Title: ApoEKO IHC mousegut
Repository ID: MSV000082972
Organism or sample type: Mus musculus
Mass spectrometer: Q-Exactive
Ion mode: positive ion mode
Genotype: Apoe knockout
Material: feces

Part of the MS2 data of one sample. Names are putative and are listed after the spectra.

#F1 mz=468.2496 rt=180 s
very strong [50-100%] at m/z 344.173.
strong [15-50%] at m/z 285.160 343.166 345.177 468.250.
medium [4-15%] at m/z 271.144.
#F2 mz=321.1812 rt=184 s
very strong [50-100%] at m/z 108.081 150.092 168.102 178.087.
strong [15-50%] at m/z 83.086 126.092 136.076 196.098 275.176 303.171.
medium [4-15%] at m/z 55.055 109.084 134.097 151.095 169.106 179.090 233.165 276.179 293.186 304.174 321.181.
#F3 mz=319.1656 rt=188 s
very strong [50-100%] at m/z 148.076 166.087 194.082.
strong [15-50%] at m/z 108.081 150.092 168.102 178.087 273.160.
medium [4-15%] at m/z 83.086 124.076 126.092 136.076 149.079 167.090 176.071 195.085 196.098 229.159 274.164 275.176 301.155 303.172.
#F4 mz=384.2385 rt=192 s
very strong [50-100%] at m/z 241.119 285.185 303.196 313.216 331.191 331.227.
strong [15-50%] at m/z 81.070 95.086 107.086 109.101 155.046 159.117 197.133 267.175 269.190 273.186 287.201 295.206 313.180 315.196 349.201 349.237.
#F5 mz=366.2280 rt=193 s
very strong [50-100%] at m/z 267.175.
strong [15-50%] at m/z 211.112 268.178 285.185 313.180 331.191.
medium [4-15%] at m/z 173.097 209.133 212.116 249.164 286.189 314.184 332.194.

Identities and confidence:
F1 (468.2496): No confident match or formula.
F2 (321.1812): Ion formula C17H25N2O4+; adduct and structure open.
Peaks: 55.055 C4H7+ | 83.086 C6H11+ | 108.081 C7H10N+ | 126.092 C7H12NO+ (C10H13NO3 lost) | 134.097 C9H12N+ (C8H13NO4 lost) | 136.076 C8H10NO+ (C9H15NO3 lost) | 150.092 C9H12NO+ (C8H13NO3 lost) | 168.102 C9H14NO2+ (C8H11NO2 lost) | 178.087 C10H12NO2+ (C7H13NO2 lost) | 196.098 C10H14NO3+ (C7H11NO lost) | 233.165 C14H21N2O+ (C3H4O3 lost) | 275.176 C16H23N2O2+ (CH2O2 lost) | 293.186 C16H25N2O3+ (CO lost) | 303.171 C17H23N2O3+ (H2O lost) | 321.181 precursor
F3 (319.1656): Ion C17H23N2O4+, likely [M+H]+ of C17H22N2O4; structure open.
Peaks: 83.086 C6H11+ | 108.081 C7H10N+ | 124.076 C7H10NO+ (C10H13NO3 lost) | 126.092 C7H12NO+ (C10H11NO3 lost) | 136.076 C8H10NO+ (C9H13NO3 lost) | 148.076 C9H10NO+ (C8H13NO3 lost) | 150.092 C9H12NO+ (C8H11NO3 lost) | 166.087 C9H12NO2+ (C8H11NO2 lost) | 168.102 C9H14NO2+ (C8H9NO2 lost) | 176.071 C10H10NO2+ (C7H13NO2 lost) | 178.087 C10H12NO2+ (C7H11NO2 lost) | 194.082 C10H12NO3+ (C7H11NO lost) | 196.098 C10H14NO3+ (C7H9NO lost) | 229.159 C16H21O+ (CH2N2O3 lost) | 273.160 C16H21N2O2+ (CH2O2 lost) | 275.176 C16H23N2O2+ (CO2 lost) | 301.155 C17H21N2O3+ (H2O lost)
F4 (384.2385): Ion C20H34NO6+, likely [M+NH4]+ of C20H30O6; structure open.
Peaks: 81.070 C6H9+ | 95.086 C7H11+ | 107.086 C8H11+ | 109.101 C8H13+ | 159.117 C12H15+ | 197.133 C15H17+ (C5H17NO6 lost) | 267.175 C19H23O+ (CH11NO5 lost) | 269.190 C19H25O+ (CH9NO5 lost) | 273.186 C18H25O2+ (C2H9NO4 lost) | 285.185 C19H25O2+ (CH9NO4 lost) | 287.201 C19H27O2+ (CH7NO4 lost) | 303.196 C19H27O3+ (CH7NO3 lost) | 313.180 C20H25O3+ (H9NO3 lost) | 331.191 C20H27O4+ (2 H2O + NH3 lost) | 349.201 C20H29O5+ (H2O + NH3 lost)
Structure candidates for C20H30O6 [M+NH4]+, most likely first: CC1CCC2(C)C(CC(O)C(O)C23CO3)C1(C)CCC1=CC(O)OC1=O (15%) | something else (85%)
F5 (366.2280): Ion C20H32NO5+, likely [M+NH4]+ of C20H28O5; structure open. Likely class: Prenol lipids.
Peaks: 173.097 C12H13O+ (C8H19NO4 lost) | 249.164 C19H21+ (CH11NO5 lost) | 267.175 C19H23O+ (CH9NO4 lost) | 285.185 C19H25O2+ (CH7NO3 lost) | 313.180 C20H25O3+ (2 H2O + NH3 lost) | 331.191 C20H27O4+ (H2O + NH3 lost)
